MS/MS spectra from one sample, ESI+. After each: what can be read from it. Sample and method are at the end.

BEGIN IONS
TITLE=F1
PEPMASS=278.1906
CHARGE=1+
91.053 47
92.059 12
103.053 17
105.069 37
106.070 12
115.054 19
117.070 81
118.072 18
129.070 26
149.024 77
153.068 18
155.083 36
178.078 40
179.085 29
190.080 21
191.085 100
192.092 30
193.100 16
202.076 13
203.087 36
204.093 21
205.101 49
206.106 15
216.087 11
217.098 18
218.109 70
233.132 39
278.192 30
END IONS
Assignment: The ion is C20H24N+. Estimated probability 1.00. RT 416 s.
Annotated peaks: 91.053 C7H7+; 103.053 C8H7+; 105.069 C8H9+; 115.054 C9H7+; 117.070 C9H9+; 129.070 C10H9+; 153.068 C12H9+; 178.078 C14H10+•; 179.085 C14H11+ (loss of C6H13N); 191.085 C15H11+ (loss of C5H13N); 192.092 C15H12+•; 193.100 C15H13+ (loss of C5H11N); 204.093 C16H12+•; 205.101 C16H13+ (loss of C4H11N); 218.109 C17H14+•; 233.132 C18H17+ (loss of C2H7N); 278.192 C20H24N+ precursor

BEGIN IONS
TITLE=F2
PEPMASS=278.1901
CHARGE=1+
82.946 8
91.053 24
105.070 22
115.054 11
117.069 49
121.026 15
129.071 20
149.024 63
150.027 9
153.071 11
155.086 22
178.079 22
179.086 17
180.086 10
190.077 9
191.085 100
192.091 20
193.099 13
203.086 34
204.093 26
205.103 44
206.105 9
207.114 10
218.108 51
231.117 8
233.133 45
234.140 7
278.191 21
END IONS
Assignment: The ion is C20H24N+. Estimated probability 1.00. RT 448 s.
Annotated peaks: 91.053 C7H7+; 105.070 C8H9+; 115.054 C9H7+; 117.069 C9H9+; 155.086 C12H11+; 191.085 C15H11+ (loss of C5H13N); 204.093 C16H12+•; 218.108 C17H14+•; 233.133 C18H17+ (loss of C2H7N); 278.191 C20H24N+ precursor

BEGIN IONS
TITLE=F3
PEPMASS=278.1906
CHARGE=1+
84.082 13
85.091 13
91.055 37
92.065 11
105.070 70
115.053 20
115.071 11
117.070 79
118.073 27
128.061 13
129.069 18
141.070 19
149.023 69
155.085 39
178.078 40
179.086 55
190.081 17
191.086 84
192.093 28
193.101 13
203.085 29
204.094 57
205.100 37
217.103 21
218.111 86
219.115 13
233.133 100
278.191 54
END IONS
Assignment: The ion is C20H24N+. Estimated probability 1.00. RT 450 s.
Annotated peaks: 84.082 C5H10N+; 91.055 C7H7+; 105.070 C8H9+; 115.053 C9H7+; 117.070 C9H9+; 128.061 C10H8+•; 129.069 C10H9+; 141.070 C11H9+; 155.085 C12H11+; 178.078 C14H10+•; 179.086 C14H11+ (loss of C6H13N); 192.093 C15H12+•; 193.101 C15H13+ (loss of C5H11N); 204.094 C16H12+•; 205.100 C16H13+ (loss of C4H11N); 233.133 C18H17+ (loss of C2H7N); 278.191 C20H24N+ precursor

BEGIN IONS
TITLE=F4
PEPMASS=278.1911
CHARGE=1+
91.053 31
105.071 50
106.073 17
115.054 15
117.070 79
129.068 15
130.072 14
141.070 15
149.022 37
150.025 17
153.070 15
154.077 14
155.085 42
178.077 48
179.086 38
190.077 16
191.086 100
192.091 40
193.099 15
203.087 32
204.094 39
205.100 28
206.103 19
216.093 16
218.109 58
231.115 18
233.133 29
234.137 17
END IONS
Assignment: The ion is C20H24N+. Estimated probability 1.00. RT 480 s.
Annotated peaks: 105.071 C8H9+; 115.054 C9H7+; 117.070 C9H9+; 141.070 C11H9+; 153.070 C12H9+; 154.077 C12H10+•; 155.085 C12H11+; 178.077 C14H10+•; 179.086 C14H11+ (loss of C6H13N); 190.077 C15H10+•; 191.086 C15H11+ (loss of C5H13N); 204.094 C16H12+•; 205.100 C16H13+ (loss of C4H11N); 218.109 C17H14+•; 233.133 C18H17+ (loss of C2H7N)

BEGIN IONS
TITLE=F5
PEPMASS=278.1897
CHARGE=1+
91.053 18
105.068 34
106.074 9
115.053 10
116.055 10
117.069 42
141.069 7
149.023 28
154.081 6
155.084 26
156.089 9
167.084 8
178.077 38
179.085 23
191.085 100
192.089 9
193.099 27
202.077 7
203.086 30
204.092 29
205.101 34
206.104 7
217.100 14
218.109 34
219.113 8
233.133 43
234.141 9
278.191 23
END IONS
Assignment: The ion is C20H24N+. Likely class: Dibenzocycloheptenes. Estimated probability 1.00. RT 514 s.
Annotated peaks: 91.053 C7H7+; 115.053 C9H7+; 117.069 C9H9+; 141.069 C11H9+; 155.084 C12H11+; 167.084 C13H11+; 178.077 C14H10+•; 179.085 C14H11+ (loss of C6H13N); 191.085 C15H11+ (loss of C5H13N); 204.092 C16H12+•; 205.101 C16H13+ (loss of C4H11N); 218.109 C17H14+•; 233.133 C18H17+ (loss of C2H7N); 278.191 C20H24N+ precursor

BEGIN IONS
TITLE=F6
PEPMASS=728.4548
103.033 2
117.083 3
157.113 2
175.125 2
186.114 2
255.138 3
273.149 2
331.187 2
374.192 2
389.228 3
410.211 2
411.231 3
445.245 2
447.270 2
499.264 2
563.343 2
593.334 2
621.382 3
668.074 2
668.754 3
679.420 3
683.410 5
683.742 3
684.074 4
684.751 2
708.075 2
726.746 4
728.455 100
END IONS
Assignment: No annotation. RT 553 s.

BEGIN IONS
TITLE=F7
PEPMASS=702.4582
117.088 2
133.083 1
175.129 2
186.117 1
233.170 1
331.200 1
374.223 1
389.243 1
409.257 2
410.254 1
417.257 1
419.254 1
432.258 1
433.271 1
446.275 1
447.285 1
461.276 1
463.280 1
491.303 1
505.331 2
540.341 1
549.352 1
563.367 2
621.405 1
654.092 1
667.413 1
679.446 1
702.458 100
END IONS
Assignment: No annotation. RT 603 s.

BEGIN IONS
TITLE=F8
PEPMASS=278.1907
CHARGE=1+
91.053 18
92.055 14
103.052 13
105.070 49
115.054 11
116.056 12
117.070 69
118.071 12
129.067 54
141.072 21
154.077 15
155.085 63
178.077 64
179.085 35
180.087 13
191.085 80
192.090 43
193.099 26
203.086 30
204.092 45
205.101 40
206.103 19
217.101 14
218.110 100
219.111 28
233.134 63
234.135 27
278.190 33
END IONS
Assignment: The ion is C20H24N+. Estimated probability 1.00. RT 838 s.
Annotated peaks: 91.053 C7H7+; 105.070 C8H9+; 115.054 C9H7+; 117.070 C9H9+; 154.077 C12H10+•; 155.085 C12H11+; 178.077 C14H10+•; 179.085 C14H11+ (loss of C6H13N); 191.085 C15H11+ (loss of C5H13N); 204.092 C16H12+•; 205.101 C16H13+ (loss of C4H11N); 218.110 C17H14+•; 278.190 C20H24N+ precursor

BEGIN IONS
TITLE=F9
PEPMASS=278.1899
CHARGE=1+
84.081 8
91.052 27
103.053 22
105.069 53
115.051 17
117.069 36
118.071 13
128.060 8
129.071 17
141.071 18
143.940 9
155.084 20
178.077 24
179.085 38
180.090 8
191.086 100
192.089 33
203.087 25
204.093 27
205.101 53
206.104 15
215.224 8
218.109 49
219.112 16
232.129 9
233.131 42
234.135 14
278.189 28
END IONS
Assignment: The ion is C20H24N+. Estimated probability 1.00. RT 840 s.
Annotated peaks: 84.081 C5H10N+; 105.069 C8H9+; 117.069 C9H9+; 129.071 C10H9+; 155.084 C12H11+; 178.077 C14H10+•; 179.085 C14H11+ (loss of C6H13N); 191.086 C15H11+ (loss of C5H13N); 204.093 C16H12+•; 205.101 C16H13+ (loss of C4H11N); 218.109 C17H14+•; 233.131 C18H17+ (loss of C2H7N); 278.189 C20H24N+ precursor

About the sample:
Sample origin: Mus musculus
Instrument: maXis
Study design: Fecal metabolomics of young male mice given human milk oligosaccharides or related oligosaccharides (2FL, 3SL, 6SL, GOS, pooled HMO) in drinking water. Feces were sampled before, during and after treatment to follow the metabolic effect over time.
Material: feces
Time: day of treatment: d4
Method: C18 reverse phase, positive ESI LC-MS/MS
Treatment: GOS in drinking water
Treatment stage: Treatment
